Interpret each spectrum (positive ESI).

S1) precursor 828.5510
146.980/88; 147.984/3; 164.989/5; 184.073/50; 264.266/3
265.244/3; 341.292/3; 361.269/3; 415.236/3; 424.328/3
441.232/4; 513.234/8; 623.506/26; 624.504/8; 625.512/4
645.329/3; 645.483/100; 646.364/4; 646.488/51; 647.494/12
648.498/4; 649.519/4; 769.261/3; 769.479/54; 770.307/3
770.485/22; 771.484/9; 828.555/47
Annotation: The ion is C46H80NNaO8P+. Likely class: Glycerophospholipids. It comes off at 8.0 min.
Fragment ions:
m/z 146.980 C2H5NaO4P+
m/z 513.234 C27H39NaO6P+
m/z 769.479 C43H71NaO8P+ (loss of C3H9N)
m/z 771.484 C43H73NaO8P+ (loss of C3H7N)
m/z 828.555 C46H80NNaO8P+ (precursor)

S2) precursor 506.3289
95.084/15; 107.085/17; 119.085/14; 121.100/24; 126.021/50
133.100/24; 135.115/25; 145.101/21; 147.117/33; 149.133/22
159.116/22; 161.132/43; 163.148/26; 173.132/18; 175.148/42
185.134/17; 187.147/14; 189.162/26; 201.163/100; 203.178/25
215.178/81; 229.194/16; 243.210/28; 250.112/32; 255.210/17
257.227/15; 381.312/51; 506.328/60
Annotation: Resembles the [M+H-2H2O]+ spectrum of Taurodeoxycholic acid (CC(CCC(=O)NCCS(=O)(=O)O)C1CCC2C3CCC4CC(O)CCC4(C)C3CC(O)C12C, m/z 464.2829); the precursor differs by +C3H6. That gives C29H48NO4S+. The scaffold is a hypothesis. It comes off at 5.2 min.
Fragment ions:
m/z 107.085 C8H11+
m/z 119.085 C9H11+
m/z 121.100 C9H13+
m/z 126.021 C2H8NO3S+
m/z 133.100 C10H13+
m/z 135.115 C10H15+
m/z 145.101 C11H13+
m/z 147.117 C11H15+
m/z 149.133 C11H17+
m/z 159.116 C12H15+
m/z 161.132 C12H17+
m/z 163.148 C12H19+
m/z 173.132 C13H17+
m/z 175.148 C13H19+
m/z 185.134 C11H21S+
m/z 187.147 C14H19+
m/z 189.162 C14H21+
m/z 201.163 C15H21+
m/z 203.178 C15H23+
m/z 215.178 C16H23+
m/z 229.194 C17H25+
m/z 243.210 C18H27+
m/z 250.112 C10H20NO4S+
m/z 255.210 C19H27+
m/z 381.312 C27H41O+
m/z 506.328 C29H48NO4S+ (precursor)

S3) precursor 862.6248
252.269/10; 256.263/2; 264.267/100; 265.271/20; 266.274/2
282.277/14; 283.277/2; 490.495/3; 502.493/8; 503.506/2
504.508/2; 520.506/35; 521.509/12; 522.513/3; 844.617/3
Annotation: Hex2Cer 18:1;O2/16:0, C46H87NO13, [M+H]+ (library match). Class: dihexosylceramide. It comes off at 8.3 min.
Fragment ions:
m/z 252.269 C17H34N+
m/z 256.263 C16H34NO+
m/z 264.267 C18H34N+
m/z 282.277 C18H36NO+
m/z 490.495 C33H64NO+
m/z 520.506 C34H66NO2+
m/z 844.617 C46H86NO12+ (loss of H2O)

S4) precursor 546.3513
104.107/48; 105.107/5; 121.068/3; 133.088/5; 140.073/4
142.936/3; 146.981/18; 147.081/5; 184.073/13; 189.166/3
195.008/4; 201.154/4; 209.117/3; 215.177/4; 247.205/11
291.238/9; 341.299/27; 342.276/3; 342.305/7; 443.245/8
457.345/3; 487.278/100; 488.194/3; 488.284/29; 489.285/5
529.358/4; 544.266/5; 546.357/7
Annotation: Level 3: C26H54NO7P | [M+Na]+ | LPC 18:0 or isomer. Class: lysophosphatidylcholine. It comes off at 6.4 min.
Fragment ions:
m/z 104.107 C5H14NO+
m/z 146.981 C2H5NaO4P+
m/z 487.278 C23H45NaO7P+ (loss of C3H9N)
m/z 546.357 C26H54NNaO7P+ (precursor)

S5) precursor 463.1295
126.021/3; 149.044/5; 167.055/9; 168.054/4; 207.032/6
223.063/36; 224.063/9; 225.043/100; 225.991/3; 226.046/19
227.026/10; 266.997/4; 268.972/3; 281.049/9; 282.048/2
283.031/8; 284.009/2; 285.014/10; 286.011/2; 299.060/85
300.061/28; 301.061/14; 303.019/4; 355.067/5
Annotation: The ion is C23H22F3N2O3S+. It comes off at 7.1 min.
Fragment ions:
m/z 303.019 C15H6F3N2S+

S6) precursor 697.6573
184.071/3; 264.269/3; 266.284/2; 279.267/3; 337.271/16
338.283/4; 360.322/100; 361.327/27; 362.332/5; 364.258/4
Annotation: The ion is C44H86N2NaO2+. Another ion of the same compound would help confirm this. It comes off at 8.3 min.

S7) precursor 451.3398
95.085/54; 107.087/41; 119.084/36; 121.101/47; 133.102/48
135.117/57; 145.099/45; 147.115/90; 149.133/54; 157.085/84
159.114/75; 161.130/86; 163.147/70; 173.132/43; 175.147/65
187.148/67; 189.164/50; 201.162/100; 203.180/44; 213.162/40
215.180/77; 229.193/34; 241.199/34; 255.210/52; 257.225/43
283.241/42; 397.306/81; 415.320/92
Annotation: [M+H]+ of C27H46O5; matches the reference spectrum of CC(CCC(O)C(C)C(=O)O)C1CCC2C3C(O)CC4CC(O)CCC4(C)C3CCC12C. It comes off at 5.6 min.
Fragment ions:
m/z 95.085 C7H11+
m/z 107.087 C8H11+
m/z 119.084 C9H11+
m/z 121.101 C9H13+
m/z 135.117 C10H15+
m/z 147.115 C11H15+
m/z 149.133 C11H17+
m/z 157.085 C8H13O3+
m/z 163.147 C12H19+
m/z 173.132 C13H17+
m/z 175.147 C13H19+
m/z 187.148 C14H19+
m/z 189.164 C14H21+
m/z 201.162 C15H21+
m/z 203.180 C15H23+
m/z 213.162 C16H21+
m/z 215.180 C16H23+
m/z 229.193 C17H25+
m/z 257.225 C19H29+
m/z 397.306 C27H41O2+ (loss of 3 H2O)
m/z 415.320 C27H43O3+ (loss of 2 H2O)

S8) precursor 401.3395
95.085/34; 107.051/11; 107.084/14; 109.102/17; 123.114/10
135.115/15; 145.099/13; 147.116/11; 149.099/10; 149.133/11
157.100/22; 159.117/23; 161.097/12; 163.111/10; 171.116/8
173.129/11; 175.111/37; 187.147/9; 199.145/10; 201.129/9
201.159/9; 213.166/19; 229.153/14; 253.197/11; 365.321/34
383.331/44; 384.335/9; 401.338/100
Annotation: The ion is C27H45O2+. Likely class: Steroids and steroid derivatives. It comes off at 8.0 min.
Fragment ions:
m/z 95.085 C7H11+
m/z 109.102 C8H13+
m/z 147.116 C11H15+
m/z 149.133 C11H17+
m/z 157.100 C12H13+
m/z 159.117 C12H15+
m/z 161.097 C11H13O+
m/z 163.111 C11H15O+
m/z 171.116 C13H15+
m/z 175.111 C12H15O+
m/z 187.147 C14H19+
m/z 365.321 C27H41+ (loss of 2 H2O)
m/z 383.331 C27H43O+ (loss of H2O)
m/z 401.338 C27H45O2+ (precursor)

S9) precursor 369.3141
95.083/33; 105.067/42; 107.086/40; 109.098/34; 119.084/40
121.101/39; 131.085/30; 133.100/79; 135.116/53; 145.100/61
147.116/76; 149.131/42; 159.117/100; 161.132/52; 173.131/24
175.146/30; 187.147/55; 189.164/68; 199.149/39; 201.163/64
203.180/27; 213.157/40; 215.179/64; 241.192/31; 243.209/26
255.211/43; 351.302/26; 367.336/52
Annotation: The ion is C26H41O+. Likely class: Steroids and steroid derivatives. It comes off at 6.6 min.
Fragment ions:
m/z 107.086 C8H11+
m/z 121.101 C9H13+
m/z 131.085 C10H11+
m/z 133.100 C10H13+
m/z 135.116 C10H15+
m/z 145.100 C11H13+
m/z 147.116 C11H15+
m/z 149.131 C11H17+
m/z 159.117 C12H15+
m/z 161.132 C12H17+
m/z 173.131 C13H17+
m/z 175.146 C13H19+
m/z 187.147 C14H19+
m/z 189.164 C14H21+
m/z 199.149 C15H19+
m/z 201.163 C15H21+
m/z 203.180 C15H23+
m/z 215.179 C16H23+
m/z 243.209 C18H27+
m/z 255.211 C19H27+
m/z 351.302 C26H39+ (loss of H2O)

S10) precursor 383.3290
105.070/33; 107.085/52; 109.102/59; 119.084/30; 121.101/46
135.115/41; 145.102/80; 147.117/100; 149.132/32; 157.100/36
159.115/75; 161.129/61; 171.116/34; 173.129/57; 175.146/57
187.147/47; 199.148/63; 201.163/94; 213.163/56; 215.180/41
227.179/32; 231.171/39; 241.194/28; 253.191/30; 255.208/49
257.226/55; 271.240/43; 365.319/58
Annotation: The ion is C27H43O+. Likely class: Steroids and steroid derivatives. It comes off at 5.3 min.
Fragment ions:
m/z 105.070 C8H9+
m/z 107.085 C8H11+
m/z 109.102 C8H13+
m/z 121.101 C9H13+
m/z 135.115 C10H15+
m/z 147.117 C11H15+
m/z 149.132 C11H17+
m/z 157.100 C12H13+
m/z 159.115 C12H15+
m/z 171.116 C13H15+
m/z 187.147 C14H19+
m/z 199.148 C15H19+
m/z 201.163 C15H21+
m/z 213.163 C16H21+
m/z 215.180 C16H23+
m/z 227.179 C17H23+
m/z 231.171 C16H23O+
m/z 241.194 C18H25+
m/z 255.208 C19H27+
m/z 257.226 C19H29+
m/z 271.240 C20H31+
m/z 365.319 C27H41+ (loss of H2O)

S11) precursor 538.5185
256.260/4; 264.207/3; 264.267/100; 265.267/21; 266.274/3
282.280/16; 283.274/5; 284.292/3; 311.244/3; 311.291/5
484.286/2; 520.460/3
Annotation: Fragments are those of a ceramide. Mass fits Cer 18:1;O2/16:0, C34H67NO3, as [M+H]+. Double-bond positions are not determined. It comes off at 8.0 min.
Fragment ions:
m/z 264.267 C18H34N+
m/z 282.280 C18H36NO+
m/z 311.291 C20H39O2+

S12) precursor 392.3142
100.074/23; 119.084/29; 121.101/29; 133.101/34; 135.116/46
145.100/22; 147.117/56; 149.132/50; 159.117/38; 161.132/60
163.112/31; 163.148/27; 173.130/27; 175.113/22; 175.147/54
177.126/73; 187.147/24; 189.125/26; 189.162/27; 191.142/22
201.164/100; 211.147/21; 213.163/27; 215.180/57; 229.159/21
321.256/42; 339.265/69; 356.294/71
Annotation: The ion is C24H42NO3+. Likely class: Steroids and steroid derivatives. It comes off at 5.1 min.
Fragment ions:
m/z 119.084 C9H11+
m/z 121.101 C9H13+
m/z 133.101 C10H13+
m/z 135.116 C10H15+
m/z 145.100 C11H13+
m/z 147.117 C11H15+
m/z 149.132 C11H17+
m/z 159.117 C12H15+
m/z 161.132 C12H17+
m/z 163.112 C11H15O+
m/z 163.148 C12H19+
m/z 175.147 C13H19+
m/z 177.126 C12H17O+
m/z 187.147 C14H19+
m/z 189.162 C14H21+
m/z 191.142 C13H19O+
m/z 201.164 C15H21+
m/z 211.147 C16H19+
m/z 213.163 C16H21+
m/z 215.180 C16H23+
m/z 321.256 C24H33+ (loss of H9NO3)
m/z 339.265 C24H35O+ (loss of 2 H2O + NH3)
m/z 356.294 C24H38NO+ (loss of 2 H2O)

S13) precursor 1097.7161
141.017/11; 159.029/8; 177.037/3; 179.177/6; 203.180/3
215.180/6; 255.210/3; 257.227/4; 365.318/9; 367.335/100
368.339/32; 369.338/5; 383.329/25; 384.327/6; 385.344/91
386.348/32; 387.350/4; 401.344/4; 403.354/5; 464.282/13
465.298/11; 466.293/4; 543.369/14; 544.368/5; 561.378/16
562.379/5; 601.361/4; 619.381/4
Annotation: No annotation. It comes off at 5.8 min.

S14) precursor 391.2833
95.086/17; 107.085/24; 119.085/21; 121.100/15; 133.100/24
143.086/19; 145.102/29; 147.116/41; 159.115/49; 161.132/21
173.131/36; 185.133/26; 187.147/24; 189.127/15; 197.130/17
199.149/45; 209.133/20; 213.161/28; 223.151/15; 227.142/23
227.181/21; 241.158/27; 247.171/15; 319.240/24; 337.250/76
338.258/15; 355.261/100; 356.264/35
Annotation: Ion C24H39O4+, likely [M+H]+ of C24H38O4; structure open. Likely class: Steroids and steroid derivatives. It comes off at 5.3 min.
Candidates, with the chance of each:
CC(CCC(=O)O)C1CCC2C3CC(=O)C4CC(O)CCC4(C)C3CCC12C as [M+H]+, p=0.16
3beta,7beta-Dihydroxychol-5-en-24-oic Acid, CC(CCC(=O)O)C1CCC2C3C(O)C=C4CC(O)CCC4(C)C3CCC12C as [M+H]+, p=0.06
Muricholic acid, CC(CCC(=O)O)C1CCC2C3C(O)C(O)C4CC(O)CCC4(C)C3CCC12C as [M+H-H2O]+, p=0.04
12alpha-hydroxy-3-oxo-5beta-cholan-24-oate, CC(CCC(=O)O)C1CCC2C3CCC4CC(=O)CCC4(C)C3CC(O)C12C as [M+H]+, p=0.04
other, p=0.70
Fragment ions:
m/z 95.086 C7H11+
m/z 107.085 C8H11+
m/z 119.085 C9H11+
m/z 121.100 C9H13+
m/z 133.100 C10H13+
m/z 143.086 C11H11+
m/z 145.102 C11H13+
m/z 147.116 C11H15+
m/z 159.115 C12H15+
m/z 161.132 C12H17+
m/z 173.131 C13H17+
m/z 185.133 C14H17+
m/z 187.147 C14H19+
m/z 189.127 C13H17O+
m/z 199.149 C15H19+
m/z 209.133 C16H17+
m/z 227.181 C17H23+
m/z 247.171 C16H23O2+
m/z 319.240 C24H31+ (loss of H8O4)
m/z 337.250 C24H33O+ (loss of 3 H2O)
m/z 355.261 C24H35O2+ (loss of 2 H2O)

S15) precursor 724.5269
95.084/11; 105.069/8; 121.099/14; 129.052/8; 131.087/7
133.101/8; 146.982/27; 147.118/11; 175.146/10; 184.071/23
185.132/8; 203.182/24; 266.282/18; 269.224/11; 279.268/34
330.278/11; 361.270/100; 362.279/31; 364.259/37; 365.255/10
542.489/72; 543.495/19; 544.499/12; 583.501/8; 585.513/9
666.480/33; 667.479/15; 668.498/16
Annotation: The ion is C41H75NO7P+. Likely class: Glycerophospholipids. It comes off at 7.7 min.
Fragment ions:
m/z 105.069 C8H9+
m/z 133.101 C10H13+
m/z 185.132 C14H17+
m/z 266.282 C18H36N+
m/z 269.224 C20H29+
m/z 279.268 C19H35O+
m/z 330.278 C22H36NO+
m/z 361.270 C23H37O3+
m/z 362.279 C19H41NO3P+
m/z 364.259 C18H39NO4P+
m/z 542.489 C36H64NO2+
m/z 666.480 C38H69NO6P+ (loss of C3H6O)
m/z 668.498 C38H71NO6P+ (loss of C3H4O)

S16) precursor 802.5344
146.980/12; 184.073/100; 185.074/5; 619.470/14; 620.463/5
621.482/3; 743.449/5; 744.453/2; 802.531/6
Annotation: The ion is C44H78NNaO8P+. Likely class: Glycerophospholipids. It comes off at 7.5 min.

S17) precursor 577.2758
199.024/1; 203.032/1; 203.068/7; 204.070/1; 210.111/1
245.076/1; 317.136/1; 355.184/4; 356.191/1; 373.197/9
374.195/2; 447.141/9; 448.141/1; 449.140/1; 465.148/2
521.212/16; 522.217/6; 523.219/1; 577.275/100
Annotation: Ion C32H42NaO8+, likely [M+Na]+ of C32H42O8; structure open. It comes off at 7.7 min.
Fragment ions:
m/z 199.024 C8H7O6+
m/z 245.076 C12H14NaO4+
m/z 355.184 C20H28NaO4+
m/z 447.141 C24H24NaO7+
m/z 465.148 C24H26NaO8+
m/z 521.212 C28H34NaO8+ (loss of C4H8)
m/z 577.275 C32H42NaO8+ (precursor)

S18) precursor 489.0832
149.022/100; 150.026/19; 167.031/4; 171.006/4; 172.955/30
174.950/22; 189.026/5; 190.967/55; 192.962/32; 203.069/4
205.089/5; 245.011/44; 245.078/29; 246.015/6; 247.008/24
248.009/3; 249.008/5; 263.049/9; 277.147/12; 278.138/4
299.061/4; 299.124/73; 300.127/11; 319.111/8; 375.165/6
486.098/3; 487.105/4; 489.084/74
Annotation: Ion C23H24Cl2NaO6+, likely [M+Na]+ of C23H24Cl2O6; structure open. Likely class: Benzene and substituted derivatives. It comes off at 7.1 min.
Fragment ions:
m/z 149.022 C8H5O3+
m/z 172.955 C7H3Cl2O+
m/z 247.008 C14H9Cl2+
m/z 299.124 C16H20NaO4+
m/z 489.084 C23H24Cl2NaO6+ (precursor)

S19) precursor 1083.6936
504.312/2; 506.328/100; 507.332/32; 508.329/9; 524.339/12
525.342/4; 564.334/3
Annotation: The ion is C58H103N2O12S2+. Likely class: Steroids and steroid derivatives. It comes off at 5.2 min.
Candidates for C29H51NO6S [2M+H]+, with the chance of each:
3alpha,7alpha-dihydroxy-5beta-cholestan-26-oyl taurine, CC(CCCC(C)C1CCC2C3C(O)CC4CC(O)CCC4(C)C3CCC12C)C(=O)NCCS(=O)(=O)O, p=0.30
other, p=0.70

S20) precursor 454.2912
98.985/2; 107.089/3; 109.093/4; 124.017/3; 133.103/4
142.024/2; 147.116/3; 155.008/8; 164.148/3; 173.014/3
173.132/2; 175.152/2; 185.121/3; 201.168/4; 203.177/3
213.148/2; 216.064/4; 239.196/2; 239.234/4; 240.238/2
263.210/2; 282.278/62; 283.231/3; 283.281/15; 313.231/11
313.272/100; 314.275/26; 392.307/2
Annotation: Fragments are those of a lysophosphatidylethanolamine. Mass fits LPE 16:0, C21H44NO7P, as [M+H]+. It comes off at 5.8 min.
Fragment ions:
m/z 282.278 C18H36NO+
m/z 313.272 C19H37O3+

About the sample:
Source given for the study: animalia
Acquired on: maXis
Preparation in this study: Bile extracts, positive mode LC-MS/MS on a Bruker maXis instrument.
Material: bile
Method: positive mode LC-MS/MS, maXis
Title: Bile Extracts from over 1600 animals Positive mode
